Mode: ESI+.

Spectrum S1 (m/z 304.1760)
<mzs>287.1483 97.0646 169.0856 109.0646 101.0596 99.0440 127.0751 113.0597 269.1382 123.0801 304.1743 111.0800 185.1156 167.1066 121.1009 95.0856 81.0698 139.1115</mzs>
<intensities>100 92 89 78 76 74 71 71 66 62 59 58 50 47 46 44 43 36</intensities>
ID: Likely formula C14H22O6 ([M+NH4]+, ion C14H26NO6+). Confidence 0.96. Retention time: 1.2 min. Energy setting: 32.
Annotated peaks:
304.1743 precursor
287.1483 C14H23O6+ (NH3 lost)
269.1382 C14H21O5+ (H2O + NH3 lost)
185.1156 C10H17O3+
169.0856 C9H13O3+
167.1066 C10H15O2+
139.1115 C9H15O+
127.0751 C7H11O2+
113.0597 C6H9O2+
111.0800 C7H11O+
109.0646 C7H9O+
101.0596 C5H9O2+
99.0440 C5H7O2+
97.0646 C6H9O+
95.0856 C7H11+
81.0698 C6H9+

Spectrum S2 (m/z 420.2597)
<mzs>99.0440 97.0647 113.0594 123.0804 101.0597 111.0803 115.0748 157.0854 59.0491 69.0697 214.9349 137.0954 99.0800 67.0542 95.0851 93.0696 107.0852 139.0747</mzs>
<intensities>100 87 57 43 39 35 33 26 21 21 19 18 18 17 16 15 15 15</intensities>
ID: Likely formula C20H34O8 ([M+NH4]+, ion C20H38NO8+). Confidence 0.91. Retention time: 1.2 min. Energy setting: 32.
Annotated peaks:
157.0854 C8H13O3+
139.0747 C8H11O2+
137.0954 C9H13O+
115.0748 C6H11O2+
113.0594 C6H9O2+
111.0803 C7H11O+
107.0852 C8H11+
101.0597 C5H9O2+
99.0800 C6H11O+
99.0440 C5H7O2+
97.0647 C6H9O+
95.0851 C7H11+
93.0696 C7H9+
69.0697 C5H9+
67.0542 C5H7+
59.0491 C3H7O+

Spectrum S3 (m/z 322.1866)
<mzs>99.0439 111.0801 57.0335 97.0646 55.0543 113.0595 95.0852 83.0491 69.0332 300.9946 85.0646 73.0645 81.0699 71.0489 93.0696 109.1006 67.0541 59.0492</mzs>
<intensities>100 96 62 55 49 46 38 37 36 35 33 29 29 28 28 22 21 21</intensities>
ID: Likely formula C14H24O7 ([M+NH4]+, ion C14H28NO7+). Confidence 0.94. Retention time: 1.2 min. Energy setting: 32.
Annotated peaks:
113.0595 C6H9O2+
111.0801 C7H11O+
109.1006 C8H13+
99.0439 C5H7O2+
97.0646 C6H9O+
95.0852 C7H11+
93.0696 C7H9+
85.0646 C5H9O+
83.0491 C5H7O+
81.0699 C6H9+
73.0645 C4H9O+
71.0489 C4H7O+
69.0332 C4H5O+
67.0541 C5H7+
59.0492 C3H7O+
57.0335 C3H5O+
55.0543 C4H7+

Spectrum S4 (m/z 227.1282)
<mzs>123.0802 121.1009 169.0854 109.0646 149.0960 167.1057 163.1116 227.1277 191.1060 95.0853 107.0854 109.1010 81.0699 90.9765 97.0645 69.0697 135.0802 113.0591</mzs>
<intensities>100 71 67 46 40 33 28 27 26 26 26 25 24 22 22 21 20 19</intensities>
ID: Composition C12H19O4+; not identified further. Confidence 0.99. Retention time: 1.2 min. Energy setting: 32.
Annotated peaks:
227.1277 precursor
191.1060 C12H15O2+ (2 H2O lost)
169.0854 C9H13O3+ (C3H6O lost)
167.1057 C10H15O2+ (C2H4O2 lost)
163.1116 C11H15O+ (CH2O2 + H2O lost)
149.0960 C10H13O+ (C2H6O3 lost)
135.0802 C9H11O+ (C3H8O3 lost)
113.0591 C6H9O2+
109.1010 C8H13+
109.0646 C7H9O+
107.0854 C8H11+
97.0645 C6H9O+
95.0853 C7H11+
81.0699 C6H9+
69.0697 C5H9+

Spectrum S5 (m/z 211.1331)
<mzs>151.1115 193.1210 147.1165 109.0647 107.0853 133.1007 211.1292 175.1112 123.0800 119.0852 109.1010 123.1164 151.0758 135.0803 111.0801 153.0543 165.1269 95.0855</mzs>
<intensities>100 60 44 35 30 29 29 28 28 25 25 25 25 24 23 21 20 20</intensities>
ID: Composition C12H19O3+; not identified further. Confidence 1.00. Retention time: 1.2 min. Energy setting: 32.
Annotated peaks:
193.1210 C12H17O2+ (H2O lost)
175.1112 C12H15O+ (2 H2O lost)
165.1269 C11H17O+ (CH2O2 lost)
153.0543 C8H9O3+ (C4H10 lost)
151.1115 C10H15O+ (C2H4O2 lost)
151.0758 C9H11O2+ (C3H8O lost)
147.1165 C11H15+ (CH2O2 + H2O lost)
135.0803 C9H11O+ (C3H8O2 lost)
133.1007 C10H13+ (C2H6O3 lost)
119.0852 C9H11+ (C3H8O3 lost)
111.0801 C7H11O+
109.1010 C8H13+
109.0647 C7H9O+
107.0853 C8H11+
95.0855 C7H11+

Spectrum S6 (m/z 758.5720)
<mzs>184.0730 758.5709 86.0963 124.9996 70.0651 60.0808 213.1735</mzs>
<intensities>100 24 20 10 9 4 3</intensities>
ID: phosphatidylcholine; PC 34:2; C42H80NO8P; [M+H]+. Retention time: 1.2 min. Energy setting: 32.
Annotated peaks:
758.5709 precursor
184.0730 C5H15NO4P+
124.9996 C2H6O4P+
86.0963 C5H12N+
70.0651 C4H8N+
60.0808 C3H10N+

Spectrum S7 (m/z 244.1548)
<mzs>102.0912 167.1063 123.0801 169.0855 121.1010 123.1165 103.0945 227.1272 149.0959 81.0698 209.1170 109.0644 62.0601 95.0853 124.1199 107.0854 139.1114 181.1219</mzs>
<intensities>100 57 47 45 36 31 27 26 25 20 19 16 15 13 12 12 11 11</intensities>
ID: Composition C12H22NO4+; not identified further. Confidence 1.00. Retention time: 1.2 min. Energy setting: 32.
Annotated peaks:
227.1272 C12H19O4+ (NH3 lost)
209.1170 C12H17O3+ (H2O + NH3 lost)
181.1219 C11H17O2+ (CH5NO2 lost)
169.0855 C9H13O3+ (C3H9NO lost)
167.1063 C10H15O2+ (C2H7NO2 lost)
149.0959 C10H13O+ (C2H9NO3 lost)
139.1114 C9H15O+
109.0644 C7H9O+
107.0854 C8H11+
95.0853 C7H11+
81.0698 C6H9+

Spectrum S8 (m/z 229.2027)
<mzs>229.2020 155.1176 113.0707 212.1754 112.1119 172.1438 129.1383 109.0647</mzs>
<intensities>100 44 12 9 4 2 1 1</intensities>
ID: Likely formula C11H24N4O ([M+H]+, ion C11H25N4O+). Confidence 0.92. Retention time: 1.2 min. Energy setting: 32.
Annotated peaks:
229.2020 precursor
212.1754 C11H22N3O+ (NH3 lost)
155.1176 C8H15N2O+ (C3H10N2 lost)
113.0707 C5H9N2O+
112.1119 C7H14N+
Chance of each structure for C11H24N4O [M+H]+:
NCCCNCCCCN1CCCNC1=O (in silico): 0.15
N-(3-aminopropyl)-N'-(3-isocyanatopropyl)butane-1,4-diamine, NCCCNCCCCNCCCN=C=O: 0.03
not listed: 0.82

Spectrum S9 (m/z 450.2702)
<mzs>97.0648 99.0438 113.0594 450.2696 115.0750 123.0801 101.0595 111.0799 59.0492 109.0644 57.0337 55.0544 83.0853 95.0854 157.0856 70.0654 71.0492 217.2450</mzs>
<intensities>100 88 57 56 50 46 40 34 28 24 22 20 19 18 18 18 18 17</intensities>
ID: Likely formula C21H36O9 ([M+NH4]+, ion C21H40NO9+). Confidence 0.90. Retention time: 1.2 min. Energy setting: 32.
Annotated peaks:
450.2696 precursor
157.0856 C8H13O3+
115.0750 C6H11O2+
113.0594 C6H9O2+
111.0799 C7H11O+
109.0644 C7H9O+
101.0595 C5H9O2+
99.0438 C5H7O2+
97.0648 C6H9O+
95.0854 C7H11+
83.0853 C6H11+
71.0492 C4H7O+
59.0492 C3H7O+
57.0337 C3H5O+
55.0544 C4H7+

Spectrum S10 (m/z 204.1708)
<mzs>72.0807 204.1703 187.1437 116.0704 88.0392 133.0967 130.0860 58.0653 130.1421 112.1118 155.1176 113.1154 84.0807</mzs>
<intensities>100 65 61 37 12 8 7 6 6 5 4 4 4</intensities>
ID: Level 3: related to the [M+H]+ ion of 3-hydroxypropionyl spermidine, NCCCNCCCCNC(=O)CCO, with -CH2 (-14.0157 Da). 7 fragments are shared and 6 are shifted. Ion C9H22N3O2+, neutral C9H21N3O2. Reads as one CH2 fewer (demethylated form or lower homolog). Retention time: 1.3 min. Energy setting: 32.
Annotated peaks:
204.1703 precursor
187.1437 C9H19N2O2+ (NH3 lost)
155.1176 C8H15N2O+ (CH7NO lost)
133.0967 C5H13N2O2+ (C4H9N lost)
130.0860 C6H12NO2+ (C3H10N2 lost)
116.0704 C5H10NO2+ (C4H12N2 lost)
112.1118 C7H14N+ (C2H8N2O2 lost)
88.0392 C3H6NO2+
84.0807 C5H10N+
72.0807 C4H10N+
58.0653 C3H8N+

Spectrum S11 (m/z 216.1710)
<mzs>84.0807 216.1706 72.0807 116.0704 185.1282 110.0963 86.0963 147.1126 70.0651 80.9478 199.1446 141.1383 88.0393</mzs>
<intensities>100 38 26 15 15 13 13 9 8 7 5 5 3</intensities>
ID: Likely formula C10H21N3O2 ([M+H]+, ion C10H22N3O2+). Confidence 0.86. Retention time: 1.3 min. Energy setting: 32.
Annotated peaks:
216.1706 precursor
199.1446 C10H19N2O2+ (NH3 lost)
185.1282 C9H17N2O2+ (CH5N lost)
147.1126 C6H15N2O2+ (C4H7N lost)
141.1383 C8H17N2+ (C2H5NO2 lost)
116.0704 C5H10NO2+
110.0963 C7H12N+
86.0963 C5H12N+
84.0807 C5H10N+
72.0807 C4H10N+
70.0651 C4H8N+

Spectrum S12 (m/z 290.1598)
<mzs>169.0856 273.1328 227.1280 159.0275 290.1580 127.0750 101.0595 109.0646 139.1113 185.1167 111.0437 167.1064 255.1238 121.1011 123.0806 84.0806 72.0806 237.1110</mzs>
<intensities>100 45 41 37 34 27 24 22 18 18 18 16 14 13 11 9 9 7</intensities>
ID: Composition C13H24NO6+; not identified further. Confidence 0.96. Retention time: 1.3 min. Energy setting: 32.
Annotated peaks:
290.1580 precursor
273.1328 C13H21O6+ (NH3 lost)
255.1238 C13H19O5+ (H2O + NH3 lost)
237.1110 C13H17O4+ (2 H2O + NH3 lost)
227.1280 C12H19O4+ (CH5NO2 lost)
185.1167 C10H17O3+
169.0856 C9H13O3+
167.1064 C10H15O2+
159.0275 C6H7O5+
139.1113 C9H15O+
127.0750 C7H11O2+
111.0437 C6H7O2+
109.0646 C7H9O+
101.0595 C5H9O2+

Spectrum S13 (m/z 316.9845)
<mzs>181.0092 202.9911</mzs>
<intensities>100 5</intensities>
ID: Not annotated. Retention time: 1.4 min. Energy setting: 32.

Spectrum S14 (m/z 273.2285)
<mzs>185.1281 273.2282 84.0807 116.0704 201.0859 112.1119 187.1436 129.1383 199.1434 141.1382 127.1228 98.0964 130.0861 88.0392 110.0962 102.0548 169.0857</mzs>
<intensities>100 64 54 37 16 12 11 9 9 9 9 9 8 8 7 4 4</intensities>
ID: Likely formula C13H28N4O2 ([M+H]+, ion C13H29N4O2+). Confidence 0.74. Retention time: 1.4 min. Energy setting: 32.
Annotated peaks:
273.2282 precursor
199.1434 C10H19N2O2+ (C3H10N2 lost)
187.1436 C9H19N2O2+ (C4H10N2 lost)
185.1281 C9H17N2O2+ (C4H12N2 lost)
141.1382 C8H17N2+
130.0861 C6H12NO2+
129.1383 C7H17N2+
127.1228 C7H15N2+
116.0704 C5H10NO2+
112.1119 C7H14N+
110.0962 C7H12N+
102.0548 C4H8NO2+
98.0964 C6H12N+
88.0392 C3H6NO2+
84.0807 C5H10N+

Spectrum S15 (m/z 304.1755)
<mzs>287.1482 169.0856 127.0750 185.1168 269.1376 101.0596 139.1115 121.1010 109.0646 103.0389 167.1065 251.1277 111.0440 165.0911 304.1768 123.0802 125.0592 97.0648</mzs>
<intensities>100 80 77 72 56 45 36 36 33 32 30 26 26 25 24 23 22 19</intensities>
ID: Composition C14H26NO6+; not identified further. Confidence 1.00. Retention time: 1.4 min. Energy setting: 32.
Annotated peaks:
304.1768 precursor
287.1482 C14H23O6+ (NH3 lost)
269.1376 C14H21O5+ (H2O + NH3 lost)
251.1277 C14H19O4+ (2 H2O + NH3 lost)
185.1168 C10H17O3+
169.0856 C9H13O3+
167.1065 C10H15O2+
165.0911 C10H13O2+
139.1115 C9H15O+
127.0750 C7H11O2+
125.0592 C7H9O2+
111.0440 C6H7O2+
109.0646 C7H9O+
103.0389 C4H7O3+
101.0596 C5H9O2+
97.0648 C6H9O+

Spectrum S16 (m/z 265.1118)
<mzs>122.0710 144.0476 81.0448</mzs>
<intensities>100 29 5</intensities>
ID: Composition C12H17N4OS+; not identified further. Likely class: Diazines. Confidence 1.00. Retention time: 1.4 min. Energy setting: 32.
Annotated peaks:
144.0476 C6H10NOS+
122.0710 C6H8N3+
81.0448 C4H5N2+

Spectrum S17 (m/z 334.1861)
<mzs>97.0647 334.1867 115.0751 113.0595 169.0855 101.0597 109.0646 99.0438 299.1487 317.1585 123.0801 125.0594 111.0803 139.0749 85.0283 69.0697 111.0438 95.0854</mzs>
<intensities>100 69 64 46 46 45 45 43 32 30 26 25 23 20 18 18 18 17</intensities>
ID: Composition C15H28NO7+; not identified further. Confidence 0.97. Retention time: 1.4 min. Energy setting: 32.
Annotated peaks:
334.1867 precursor
317.1585 C15H25O7+ (NH3 lost)
299.1487 C15H23O6+ (H2O + NH3 lost)
169.0855 C9H13O3+
139.0749 C8H11O2+
125.0594 C7H9O2+
115.0751 C6H11O2+
113.0595 C6H9O2+
111.0803 C7H11O+
111.0438 C6H7O2+
109.0646 C7H9O+
101.0597 C5H9O2+
99.0438 C5H7O2+
97.0647 C6H9O+
95.0854 C7H11+
85.0283 C4H5O2+
69.0697 C5H9+

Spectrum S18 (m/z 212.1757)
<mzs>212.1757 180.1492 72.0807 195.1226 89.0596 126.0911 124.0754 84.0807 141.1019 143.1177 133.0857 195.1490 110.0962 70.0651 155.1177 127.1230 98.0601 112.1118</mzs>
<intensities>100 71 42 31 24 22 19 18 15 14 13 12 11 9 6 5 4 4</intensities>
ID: Composition C11H22N3O+; not identified further. Confidence 0.92. Retention time: 1.4 min. Energy setting: 32.
Annotated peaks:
212.1757 precursor
195.1490 C11H19N2O+ (NH3 lost)
180.1492 C10H18N3+ (CH4O lost)
155.1177 C8H15N2O+ (C3H7N lost)
143.1177 C7H15N2O+ (C4H7N lost)
141.1019 C7H13N2O+ (C4H9N lost)
127.1230 C7H15N2+ (C4H7NO lost)
126.0911 C7H12NO+ (C4H10N2 lost)
124.0754 C7H10NO+ (C4H12N2 lost)
112.1118 C7H14N+
110.0962 C7H12N+
98.0601 C5H8NO+
84.0807 C5H10N+
72.0807 C4H10N+
70.0651 C4H8N+

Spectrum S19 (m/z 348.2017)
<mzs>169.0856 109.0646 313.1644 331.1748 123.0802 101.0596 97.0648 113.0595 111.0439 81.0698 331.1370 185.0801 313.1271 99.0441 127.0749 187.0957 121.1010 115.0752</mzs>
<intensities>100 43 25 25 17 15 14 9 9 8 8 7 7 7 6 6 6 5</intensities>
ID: Likely formula C16H26O7 ([M+NH4]+, ion C16H30NO7+). Confidence 0.94. Retention time: 1.4 min. Energy setting: 32.
Annotated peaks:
331.1748 C16H27O7+ (NH3 lost)
313.1644 C16H25O6+ (H2O + NH3 lost)
187.0957 C9H15O4+
185.0801 C9H13O4+
169.0856 C9H13O3+
127.0749 C7H11O2+
115.0752 C6H11O2+
113.0595 C6H9O2+
111.0439 C6H7O2+
109.0646 C7H9O+
101.0596 C5H9O2+
99.0441 C5H7O2+
97.0648 C6H9O+
81.0698 C6H9+

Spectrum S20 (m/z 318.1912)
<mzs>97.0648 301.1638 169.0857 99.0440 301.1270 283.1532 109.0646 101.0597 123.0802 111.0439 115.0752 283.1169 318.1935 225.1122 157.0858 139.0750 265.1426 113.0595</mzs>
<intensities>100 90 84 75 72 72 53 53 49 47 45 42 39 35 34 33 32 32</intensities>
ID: Likely formula C15H24O6 ([M+NH4]+, ion C15H28NO6+). Confidence 0.94. Retention time: 1.4 min. Energy setting: 32.
Annotated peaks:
318.1935 precursor
301.1638 C15H25O6+ (NH3 lost)
283.1532 C15H23O5+ (H2O + NH3 lost)
265.1426 C15H21O4+ (2 H2O + NH3 lost)
225.1122 C12H17O4+ (C3H11NO2 lost)
169.0857 C9H13O3+
157.0858 C8H13O3+
139.0750 C8H11O2+
115.0752 C6H11O2+
113.0595 C6H9O2+
111.0439 C6H7O2+
109.0646 C7H9O+
101.0597 C5H9O2+
99.0440 C5H7O2+
97.0648 C6H9O+
Chance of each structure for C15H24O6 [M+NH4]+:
C=CCOC1C(C2COC(C)(C)O2)OC2OC(C)(C)OC21: 0.06
OCC1OC2CC3OC4CCCOC4CC3OC2CC1O: 0.04
not listed: 0.90

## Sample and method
Source: Mus musculus
Mass spectrometer: Thermo Q Exactive HF hybrid Orbitrap
Run details: material: liver; medium: standard chow diet
Study: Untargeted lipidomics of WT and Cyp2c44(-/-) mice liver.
